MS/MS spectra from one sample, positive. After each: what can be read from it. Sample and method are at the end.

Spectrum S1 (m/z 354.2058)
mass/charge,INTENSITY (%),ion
79.0548,54.3,C6H7+
81.0706,10.5,C6H9+
83.0497,12.3,C5H7O+
91.0545,22.7,C7H7+
93.0702,46.8,C7H9+
105.0702,13.4,C8H9+
107.0493,10.5,C7H7O+
107.0858,39.1,C8H11+
117.0702,9.9,C9H9+
120.0809,14.3,C8H10N+
121.0650,14.1,C8H9O+
121.1014,21.0,C9H13+
130.0648,11.6,C9H8N+
131.0860,10.3,C10H11+
144.0809,24.4,C10H10N+
146.0963,9.1,C10H12N+
172.0757,100.0,C11H10NO+
204.1023,29.3,C12H14NO2+
206.1172,8.8,
232.0970,56.8,C13H14NO3+
294.1853,28.1,C20H24NO+ (loss of C2H4O2)
354.2065,60.3,precursor
Identity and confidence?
Composition C22H28NO3+; not identified further. Estimated probability 0.96. tR 16.5 min.

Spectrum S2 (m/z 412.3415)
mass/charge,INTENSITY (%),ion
57.0706,4.7,C4H9+
60.0815,15.2,C3H10N+
69.0036,2.5,
85.0289,100.0,C4H5O2+
86.0971,6.1,C5H12N+
92.0365,5.1,
95.0856,2.7,
97.1016,3.7,
99.0445,3.7,
135.1165,2.9,
144.1013,4.5,
184.0735,15.4,C9H12O4+•
243.7507,2.5,
394.3108,6.8,
412.3444,17.3,precursor
Annotation?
Composition C24H46NO4+; not identified further. Class: Fatty Acyls. Estimated probability 1.00. tR 16.6 min.

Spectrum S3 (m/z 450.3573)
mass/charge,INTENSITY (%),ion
55.0549,3.0,
60.0815,23.7,C3H10N+
67.0549,15.8,C5H7+
69.0705,5.5,C5H9+
81.0704,25.0,C6H9+
83.0863,4.5,C6H11+
85.0289,100.0,C4H5O2+
93.0703,2.3,
95.0859,26.7,C7H11+
97.1016,2.1,
109.1016,10.8,C8H13+
121.1012,2.2,
123.1168,4.3,C9H15+
135.1171,2.1,
144.1018,7.1,C7H14NO2+
184.0734,6.6,
450.3582,23.3,precursor
Best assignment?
Fragments are those of a acylcarnitine. Mass fits CAR 20:3, C27H47NO4, as [M+H]+. tR 16.6 min.

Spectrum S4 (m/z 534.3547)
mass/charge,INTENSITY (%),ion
60.0814,3.5,
86.0969,12.0,C5H12N+
104.1073,66.2,C5H14NO+
124.9997,3.2,
184.0733,100.0,C5H15NO4P+
516.3427,2.2,
Which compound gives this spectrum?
LPC 19:2, C27H52NO7P, [M+H]+; lysophosphatidylcholine by its class-specific fragments. tR 16.6 min.

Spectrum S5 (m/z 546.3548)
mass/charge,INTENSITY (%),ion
60.0815,3.8,
86.0969,13.3,C5H12N+
104.1073,70.2,C5H14NO+
124.9999,3.8,
184.0732,100.0,C5H15NO4P+
528.3448,2.1,
What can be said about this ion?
[M+H]+ of LPC 20:3, C28H52NO7P (rule-based lipid annotation). tR 16.5 min.

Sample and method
Sample origin: Caenorhabditis elegans
Acquired on: Q Exactive HF
Run details: genotype: wild type (N2); material: worm body (endo-metabolome); method: MS2 acquisition: top5
Project: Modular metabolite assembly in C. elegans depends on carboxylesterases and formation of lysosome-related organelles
Tags: metabolomics, C. elegans, carboxylesterase, biosynthesis, Lysosome related organelles, Gut granules
